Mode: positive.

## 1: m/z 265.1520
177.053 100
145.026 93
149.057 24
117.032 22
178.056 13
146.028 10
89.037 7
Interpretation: Peaks explained: 177.053 C10H9O3+, 145.026 C9H5O2+. Feruloylputrescine, COc1cc(C=CC(=O)NCCCCN)ccc1O; C14H20N2O3, [M+H]+. No standard was run. Class: Cinnamic acids and derivatives. Retention 63 s.
Candidates for C14H20N2O3 [M+H]+, with the chance of each: Feruloylputrescine, COc1cc(C=CC(=O)NCCCCN)ccc1O, p=96% | not listed, p=4%

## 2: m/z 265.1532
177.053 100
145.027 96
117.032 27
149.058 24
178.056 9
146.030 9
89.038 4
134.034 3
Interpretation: Peaks explained: 177.053 C10H9O3+, 145.027 C9H5O2+, 117.032 C8H5O+. Feruloylputrescine, COc1cc(C=CC(=O)NCCCCN)ccc1O; C14H20N2O3, [M+H]+. No standard was run. Class: Cinnamic acids and derivatives. Retention 117 s.
Candidates for C14H20N2O3 [M+H]+, with the chance of each: Feruloylputrescine, COc1cc(C=CC(=O)NCCCCN)ccc1O, p=96% | not listed, p=4%

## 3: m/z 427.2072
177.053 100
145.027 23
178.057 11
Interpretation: Fragments: 177.053 C10H9O3+, 145.027 C9H5O2+. C20H31N2O8+; most likely C20H30N2O8 as [M+H]+. No structure assigned. Class: Organooxygen compounds. Retention 47 s.
Candidates for C20H30N2O8 [M+H]+, with the chance of each: COc1cc(C=CC(=O)NCCCCN)ccc1OC1OC(CO)C(O)C(O)C1O (in silico), p=23% | not listed, p=77%

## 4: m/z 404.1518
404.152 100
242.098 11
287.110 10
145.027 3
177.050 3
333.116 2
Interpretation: Fragment formulas: 287.110 C13H19O7+, 177.050 C8H10NaO3+, 145.027 C9H5O2+. C15H27NNaO10+; most likely C15H27NO10 as [M+Na]+. No structure assigned. Retention 43 s.
Candidates for C15H27NO10 [M+Na]+, with the chance of each: CC(C)(COC1OC(CO)C(O)C(O)C1O)C(O)C(=O)NCCC(=O)O, p=19% | not listed, p=81%

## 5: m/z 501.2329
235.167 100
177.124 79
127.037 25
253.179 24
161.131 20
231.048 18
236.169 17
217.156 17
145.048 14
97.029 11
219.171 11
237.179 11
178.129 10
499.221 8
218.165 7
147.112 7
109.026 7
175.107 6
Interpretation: C24H37O11+; most likely C24H36O11 as [M+H]+. No structure assigned. Retention 236 s.

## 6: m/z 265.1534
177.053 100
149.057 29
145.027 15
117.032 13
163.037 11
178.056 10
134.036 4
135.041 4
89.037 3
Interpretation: Fragments: 177.053 C10H9O3+, 149.057 C9H9O2+. Feruloylputrescine, COc1cc(C=CC(=O)NCCCCN)ccc1O; C14H20N2O3, [M+H]+. No standard was run. Class: Cinnamic acids and derivatives. Retention 153 s.
Candidates for C14H20N2O3 [M+H]+, with the chance of each: Feruloylputrescine, COc1cc(C=CC(=O)NCCCCN)ccc1O, p=94% | not listed, p=6%

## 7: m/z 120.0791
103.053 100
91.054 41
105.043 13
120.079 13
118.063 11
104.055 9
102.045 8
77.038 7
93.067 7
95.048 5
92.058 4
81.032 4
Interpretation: Main product ions: 103.053 C8H7+, 91.054 C7H7+. Ion formula C8H10N+; adduct and structure open. Retention 32 s.

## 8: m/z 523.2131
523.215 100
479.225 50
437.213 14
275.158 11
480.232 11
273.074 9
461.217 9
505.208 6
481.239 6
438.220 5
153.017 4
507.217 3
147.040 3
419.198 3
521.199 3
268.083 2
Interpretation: Main product ions: 479.225 C23H36NaO9+, 275.158 C15H24NaO3+, 273.074 C15H13O5+. C24H36NaO11+; most likely C24H36O11 as [M+Na]+. No structure assigned. Retention 256 s.

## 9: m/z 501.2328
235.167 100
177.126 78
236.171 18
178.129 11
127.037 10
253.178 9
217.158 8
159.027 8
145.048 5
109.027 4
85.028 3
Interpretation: Peaks explained: 253.178 C15H25O3+, 235.167 C15H23O2+, 217.158 C15H21O+, 177.126 C12H17O+, 159.027 C6H7O5+, 127.037 C6H7O3+. Ion formula C24H37O11+; adduct and structure open. Retention 239 s.

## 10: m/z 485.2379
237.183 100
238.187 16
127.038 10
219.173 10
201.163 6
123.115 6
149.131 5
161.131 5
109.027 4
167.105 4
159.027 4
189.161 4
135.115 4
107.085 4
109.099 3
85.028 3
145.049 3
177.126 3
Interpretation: Main product ions: 237.183 C15H25O2+, 219.173 C15H23O+, 201.163 C15H21+, 127.038 C6H7O3+. Ion formula C24H37O10+; adduct and structure open. Class: Prenol lipids. Retention 274 s.

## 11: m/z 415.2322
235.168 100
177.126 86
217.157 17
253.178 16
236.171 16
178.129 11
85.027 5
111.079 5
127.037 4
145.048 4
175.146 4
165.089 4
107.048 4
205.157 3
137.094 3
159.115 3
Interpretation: C21H35O8+; most likely C21H34O8 as [M+H]+. No structure assigned. Class: Prenol lipids. Retention 220 s.

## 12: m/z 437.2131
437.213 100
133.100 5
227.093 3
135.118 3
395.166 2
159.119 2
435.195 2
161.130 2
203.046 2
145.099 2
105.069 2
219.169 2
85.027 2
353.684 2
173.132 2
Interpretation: C21H34NaO8+; most likely C21H34O8 as [M+Na]+. No structure assigned. Class: Prenol lipids. This ion alone may not settle the call. Retention 219 s.

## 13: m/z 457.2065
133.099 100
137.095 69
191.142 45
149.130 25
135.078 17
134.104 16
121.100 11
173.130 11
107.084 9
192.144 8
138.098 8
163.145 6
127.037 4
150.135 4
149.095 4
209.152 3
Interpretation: Peaks explained: 137.095 C9H13O+, 133.099 C10H13+. Ion formula C22H33O10+; adduct and structure open. Class: Fatty Acyls. Retention 252 s.

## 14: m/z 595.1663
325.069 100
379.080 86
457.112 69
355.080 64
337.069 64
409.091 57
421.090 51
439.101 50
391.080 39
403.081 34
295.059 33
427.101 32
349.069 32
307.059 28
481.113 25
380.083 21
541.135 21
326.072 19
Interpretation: Peaks explained: 439.101 C16H23O14+, 421.090 C16H21O13+, 409.091 C15H21O13+, 379.080 C14H19O12+. Ion formula C27H31O15+; adduct and structure open. Retention 201 s.

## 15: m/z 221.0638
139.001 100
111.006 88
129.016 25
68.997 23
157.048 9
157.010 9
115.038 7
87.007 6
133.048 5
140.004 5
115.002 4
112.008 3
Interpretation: Main product ions: 129.016 C5H5O4+, 111.006 C5H3O3+, 68.997 C3HO2+. C8H13O7+; most likely C8H12O7 as [M+H]+. No structure assigned. Class: Carboxylic acids and derivatives. Retention 51 s.
Candidates for C8H12O7 [M+H]+, with the chance of each: 2-(2-ethoxy-2-oxoethyl)-2-hydroxybutanedioic acid, CCOC(=O)CC(O)(CC(=O)O)C(=O)O, p=45% | Citronensauredimethylester, COC(=O)CC(O)(CC(=O)OC)C(=O)O, p=3% | 2-acetyloxy-4-ethoxy-2-hydroxy-4-oxobutanoic acid, CCOC(=O)CC(O)(OC(C)=O)C(=O)O, p=3% | not listed, p=49%

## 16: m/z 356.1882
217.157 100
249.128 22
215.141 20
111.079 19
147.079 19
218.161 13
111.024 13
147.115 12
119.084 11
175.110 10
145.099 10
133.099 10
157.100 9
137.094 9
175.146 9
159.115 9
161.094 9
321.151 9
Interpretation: Ion formula C18H30NO4S+; adduct and structure open. Retention 217 s.

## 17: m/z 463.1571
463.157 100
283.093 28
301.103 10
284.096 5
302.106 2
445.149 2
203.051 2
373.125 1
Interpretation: C21H28NaO10+; most likely C21H28O10 as [M+Na]+. No structure assigned. Retention 242 s.
Candidates for C21H28O10 [M+Na]+, with the chance of each: COc1ccc2ccc(=O)oc2c1CC(O)C(C)(C)OC1OC(CO)C(O)C(O)C1O, p=18% | not listed, p=82%

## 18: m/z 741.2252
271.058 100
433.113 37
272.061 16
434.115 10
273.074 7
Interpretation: Assigned ions: 273.074 C15H13O5+, 271.058 C15H11O5+. Ion formula C33H41O19+; adduct and structure open. Class: Flavonoids. Retention 213 s.
Candidates, with the chance of each: Pelargonidin 3-robinobioside-5-glucoside, CC1OC(OCC2OC(Oc3cc4c(OC5OC(CO)C(O)C(O)C5O)cc(O)cc4[o+]c3-c3ccc(O)cc3)C(O)C(O)C2O)C(O)C(O)C1O as [M]+, p=15% | CC1OC(OC2C(Oc3cc(O)c4c(=O)cc(-c5ccc(OC6OC(CO)C(O)C(O)C6O)cc5)oc4c3)OC(CO)C(O)C2O)C(O)C(O)C1O as [M+H]+, p=6% | CC1OC(OCC2OC(Oc3cc4c(O)cc(OC5OC(CO)C(O)C(O)C5O)cc4[o+]c3-c3ccc(O)cc3)C(O)C(O)C2O)C(O)C(O)C1O as [M]+, p=3% | not listed, p=76%

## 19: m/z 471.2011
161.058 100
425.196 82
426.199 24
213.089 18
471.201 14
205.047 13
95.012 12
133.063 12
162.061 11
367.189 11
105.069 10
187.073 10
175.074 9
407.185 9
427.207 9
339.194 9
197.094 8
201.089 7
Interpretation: Main product ions: 425.196 C25H29O6+, 161.058 C10H9O2+. [M+H]+ of C26H30O8: Limonin, CC1(C)OC2CC(=O)OCC23C1CC(=O)C1(C)C3CCC2(C)C(c3ccoc3)OC(=O)C3OC321, or an isomer much like it. Retention 224 s.
Candidates for C26H30O8 [M+H]+, with the chance of each: Limonin, CC1(C)OC2CC(=O)OCC23C1CC(=O)C1(C)C3CCC2(C)C(c3ccoc3)OC(=O)C3OC321, p=43% | not listed, p=57%

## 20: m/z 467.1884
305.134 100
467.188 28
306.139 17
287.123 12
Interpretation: C21H32NaO10+; most likely C21H32O10 as [M+Na]+. No structure assigned. Retention 92 s.

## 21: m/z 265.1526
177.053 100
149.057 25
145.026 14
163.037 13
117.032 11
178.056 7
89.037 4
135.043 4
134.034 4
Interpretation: Peaks explained: 177.053 C10H9O3+, 149.057 C9H9O2+, 145.026 C9H5O2+. Feruloylputrescine, COc1cc(C=CC(=O)NCCCCN)ccc1O; C14H20N2O3, [M+H]+. No standard was run. Class: Cinnamic acids and derivatives. Retention 155 s.
Candidates for C14H20N2O3 [M+H]+, with the chance of each: Feruloylputrescine, COc1cc(C=CC(=O)NCCCCN)ccc1O, p=94% | not listed, p=6%

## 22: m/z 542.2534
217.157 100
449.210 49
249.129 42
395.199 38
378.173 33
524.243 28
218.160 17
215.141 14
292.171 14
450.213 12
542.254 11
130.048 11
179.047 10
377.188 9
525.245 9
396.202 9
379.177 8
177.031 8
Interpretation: Main product ions: 524.243 C25H38N3O7S+, 215.141 C15H19O+, 130.048 C5H8NO3+. C25H40N3O8S+; most likely C25H39N3O8S as [M+H]+. No structure assigned. Class: Carboxylic acids and derivatives. Retention 225 s.

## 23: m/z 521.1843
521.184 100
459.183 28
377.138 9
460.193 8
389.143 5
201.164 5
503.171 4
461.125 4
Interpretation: Fragments: 503.171 C20H32NaO13+, 461.125 C17H26NaO13+, 459.183 C19H32NaO11+, 389.143 C17H25O10+, 201.164 C15H21+. C20H34NaO14+; most likely C20H34O14 as [M+Na]+. No structure assigned. Class: Saccharolipids. Retention 193 s.
Candidates for C20H34O14 [M+Na]+, with the chance of each: CC(C)OC1OC(COC(=O)CC(C)(O)CC(=O)O)C(O)C(OC2OCC(O)C(O)C2O)C1O (in silico), p=5% | CC(C)OC1OC(COC(=O)CC(C)(O)CC(=O)O)C(O)C(O)C1OC1OCC(O)(CO)C1O (in silico), p=5% | not listed, p=90%

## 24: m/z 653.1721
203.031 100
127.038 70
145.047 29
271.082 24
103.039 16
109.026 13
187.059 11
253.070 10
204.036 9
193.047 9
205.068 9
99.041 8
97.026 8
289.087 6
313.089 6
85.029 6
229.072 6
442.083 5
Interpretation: Assigned ions: 203.031 C11H7O4+, 145.047 C6H9O4+, 127.038 C6H7O3+. C29H33O17+; most likely C29H32O17 as [M+H]+. No structure assigned. Class: Saccharolipids. Retention 262 s.

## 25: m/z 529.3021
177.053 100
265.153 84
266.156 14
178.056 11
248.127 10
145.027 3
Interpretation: Peaks explained: 248.127 C14H18NO3+, 177.053 C10H9O3+. Ion formula C28H41N4O6+; adduct and structure open. Class: Cinnamic acids and derivatives. Retention 117 s.

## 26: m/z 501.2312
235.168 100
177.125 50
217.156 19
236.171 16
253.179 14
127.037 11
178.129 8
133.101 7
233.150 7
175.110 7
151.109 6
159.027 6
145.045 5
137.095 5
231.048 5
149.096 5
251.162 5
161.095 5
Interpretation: Main product ions: 253.179 C15H25O3+, 235.168 C15H23O2+, 217.156 C15H21O+, 177.125 C12H17O+, 133.101 C10H13+, 127.037 C6H7O3+. Ion formula C24H37O11+; adduct and structure open. Retention 249 s.

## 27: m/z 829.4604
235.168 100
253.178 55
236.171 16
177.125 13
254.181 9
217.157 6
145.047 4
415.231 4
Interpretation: Fragment formulas: 253.178 C15H25O3+, 235.168 C15H23O2+. Ion formula C42H69O16+; adduct and structure open. Retention 221 s.

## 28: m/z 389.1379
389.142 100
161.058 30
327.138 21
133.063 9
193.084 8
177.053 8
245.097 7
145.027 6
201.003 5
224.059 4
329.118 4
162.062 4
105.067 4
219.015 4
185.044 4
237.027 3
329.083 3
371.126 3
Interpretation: Peaks explained: 327.138 C14H24NaO7+, 193.084 C11H13O3+, 161.058 C10H9O2+, 133.063 C9H9O+. C15H26NaO10+; most likely C15H26O10 as [M+Na]+. No structure assigned. Retention 157 s.
Candidates for C15H26O10 [M+Na]+, with the chance of each: CC(C)OC1OC(COC(=O)CC(C)(O)CC(=O)O)C(O)C(O)C1O, p=38% | CC(C)OC1OC(CO)C(OC(=O)CC(C)(O)CC(=O)O)C(O)C1O, p=10% | not listed, p=52%

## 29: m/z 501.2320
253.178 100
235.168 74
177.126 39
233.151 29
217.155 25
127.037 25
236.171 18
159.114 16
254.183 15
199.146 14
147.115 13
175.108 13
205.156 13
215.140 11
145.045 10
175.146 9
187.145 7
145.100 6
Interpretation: Ion formula C24H37O11+; adduct and structure open. Retention 237 s.

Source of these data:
Source given for the study: food metagenome
Mass spectrometer: maXis
Extract: ethanol
Method: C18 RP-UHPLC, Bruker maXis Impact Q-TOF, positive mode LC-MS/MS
Material: food and beverage
Study: Global Foodomics dataset 3500
